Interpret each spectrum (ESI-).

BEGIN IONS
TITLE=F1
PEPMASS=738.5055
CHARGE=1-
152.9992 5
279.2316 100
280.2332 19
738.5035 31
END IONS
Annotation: Likely formula C41H74NO8P ([M-H]-, ion C41H73NO8P-). Likely class: Glycerophospholipids. Confidence 0.99. RT 3.5 min. Energy setting: 20.
Assigned peaks: m/z 738.5035 C41H73NO8P- (precursor); m/z 279.2316 C18H31O2-

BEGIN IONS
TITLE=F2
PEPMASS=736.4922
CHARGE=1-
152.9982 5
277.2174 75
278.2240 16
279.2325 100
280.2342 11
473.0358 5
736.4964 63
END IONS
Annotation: Likely formula C41H72NO8P ([M-H]-, ion C41H71NO8P-). Likely class: Glycerophospholipids. Confidence 0.97. RT 3.3 min. Energy setting: 20.
Assigned peaks: m/z 736.4964 C41H71NO8P- (precursor); m/z 279.2325 C18H31O2-; m/z 277.2174 C18H29O2-

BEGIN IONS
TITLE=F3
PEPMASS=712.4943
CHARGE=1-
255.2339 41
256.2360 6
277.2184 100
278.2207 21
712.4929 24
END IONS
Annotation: Lipid: PE 16:0_18:3 (C39H72NO8P, [M-H]-). RT 4.0 min. Energy setting: 20.
Assigned peaks: m/z 712.4929 C39H71NO8P- (precursor); m/z 277.2184 C18H29O2-; m/z 255.2339 C16H31O2-

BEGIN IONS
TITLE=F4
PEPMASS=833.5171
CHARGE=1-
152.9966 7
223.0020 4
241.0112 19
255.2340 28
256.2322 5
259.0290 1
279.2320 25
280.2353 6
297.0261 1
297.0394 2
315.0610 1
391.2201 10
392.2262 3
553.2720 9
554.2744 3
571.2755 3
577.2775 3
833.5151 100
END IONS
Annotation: phosphatidylinositol; PI 16:0_18:2; C43H79O13P; [M-H]-. RT 3.7 min. Energy setting: 20.
Assigned peaks: m/z 833.5151 C43H78O13P- (precursor); m/z 577.2775 C27H46O11P-; m/z 297.0261 C12H9O9-; m/z 279.2320 C18H31O2-; m/z 255.2340 C16H31O2-; m/z 241.0112 C6H10O8P-; m/z 152.9966 C3H6O5P-

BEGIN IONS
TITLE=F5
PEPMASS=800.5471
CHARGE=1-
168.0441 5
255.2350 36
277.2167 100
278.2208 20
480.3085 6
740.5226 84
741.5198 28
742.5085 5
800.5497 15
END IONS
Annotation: Level 3: PC 16:0_18:3 | C42H78NO8P | [M+HCOO]-. RT 4.0 min. Energy setting: 20.
Assigned peaks: m/z 800.5497 C43H79NO10P- (precursor); m/z 742.5085 C40H73NO9P- (C3H6O lost); m/z 740.5226 C41H75NO8P- (C2H4O2 lost); m/z 480.3085 C23H47NO7P-; m/z 277.2167 C18H29O2-; m/z 255.2350 C16H31O2-

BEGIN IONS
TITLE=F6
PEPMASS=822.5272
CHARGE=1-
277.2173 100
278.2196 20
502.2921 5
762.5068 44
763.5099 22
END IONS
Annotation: Lipid: PC 18:3_18:3 (C44H76NO8P, [M+HCOO]-). RT 3.6 min. Energy setting: 20.
Assigned peaks: m/z 762.5068 C43H73NO8P- (C2H4O2 lost); m/z 502.2921 C25H45NO7P-; m/z 277.2173 C18H29O2-

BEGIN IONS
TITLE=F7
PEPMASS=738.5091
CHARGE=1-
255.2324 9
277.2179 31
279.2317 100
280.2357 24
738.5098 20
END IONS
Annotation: Level 3: PE 18:2_18:2 | C41H74NO8P | [M-H]-. RT 4.0 min. Energy setting: 20.
Assigned peaks: m/z 738.5098 C41H73NO8P- (precursor); m/z 279.2317 C18H31O2-; m/z 277.2179 C18H29O2-; m/z 255.2324 C16H31O2-

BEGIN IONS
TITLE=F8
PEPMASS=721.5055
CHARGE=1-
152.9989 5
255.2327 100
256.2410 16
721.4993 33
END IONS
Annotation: [M-H]- of PG 16:0_16:0, C38H75O10P; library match, given at the level the spectrum supports. (phosphatidylglycerol (or its isomer BMP)). RT 4.0 min. Energy setting: 20.
Assigned peaks: m/z 721.4993 C38H74O10P- (precursor); m/z 255.2327 C16H31O2-

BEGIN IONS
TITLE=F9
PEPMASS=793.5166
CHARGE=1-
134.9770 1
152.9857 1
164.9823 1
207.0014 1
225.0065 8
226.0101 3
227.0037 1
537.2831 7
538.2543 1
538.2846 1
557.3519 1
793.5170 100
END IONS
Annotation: Level 3: SQDG 32:0 | C41H78O12S | [M-H]-. RT 3.8 min. Energy setting: 20.
Assigned peaks: m/z 793.5170 C41H77O12S- (precursor); m/z 225.0065 C6H9O7S-; m/z 152.9857 C3H5O5S-; m/z 134.9770 C3H3O4S-

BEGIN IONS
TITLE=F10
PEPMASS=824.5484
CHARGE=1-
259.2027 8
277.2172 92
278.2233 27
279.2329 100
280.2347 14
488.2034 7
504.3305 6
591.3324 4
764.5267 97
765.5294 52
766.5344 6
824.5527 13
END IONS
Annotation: [M+HCOO]- of PC 18:2_18:3, C44H78NO8P (rule-based lipid annotation). RT 3.8 min. Energy setting: 20.
Assigned peaks: m/z 824.5527 C45H79NO10P- (precursor); m/z 764.5267 C43H75NO8P- (C2H4O2 lost); m/z 591.3324 C29H52O10P-; m/z 488.2034 C22H35NO9P-; m/z 279.2329 C18H31O2-; m/z 277.2172 C18H29O2-

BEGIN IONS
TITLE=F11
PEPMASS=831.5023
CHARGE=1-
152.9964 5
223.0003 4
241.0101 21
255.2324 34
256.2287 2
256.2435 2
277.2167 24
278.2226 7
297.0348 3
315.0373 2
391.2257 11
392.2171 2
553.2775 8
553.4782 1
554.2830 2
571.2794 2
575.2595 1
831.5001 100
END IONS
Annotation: Level 3: PI 16:0_18:3 | C43H77O13P | [M-H]-. RT 3.5 min. Energy setting: 20.
Assigned peaks: m/z 831.5001 C43H76O13P- (precursor); m/z 575.2595 C27H44O11P-; m/z 553.2775 C25H46O11P-; m/z 277.2167 C18H29O2-; m/z 255.2324 C16H31O2-; m/z 241.0101 C6H10O8P-; m/z 223.0003 C6H8O7P-; m/z 152.9964 C3H6O5P-

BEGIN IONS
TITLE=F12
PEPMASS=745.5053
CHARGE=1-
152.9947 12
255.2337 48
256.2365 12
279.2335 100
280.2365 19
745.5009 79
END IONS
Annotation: Level 3: PG 16:0_18:2 | C40H75O10P | [M-H]-. RT 3.8 min. Energy setting: 20.
Assigned peaks: m/z 745.5009 C40H74O10P- (precursor); m/z 279.2335 C18H31O2-; m/z 255.2337 C16H31O2-; m/z 152.9947 C3H6O5P-

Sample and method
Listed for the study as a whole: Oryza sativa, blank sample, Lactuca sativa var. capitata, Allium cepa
Instrument: Waters Xevo G2 Q-Tof
Run details: tissue: pericarp; organism: Musa x paradisiaca
Title: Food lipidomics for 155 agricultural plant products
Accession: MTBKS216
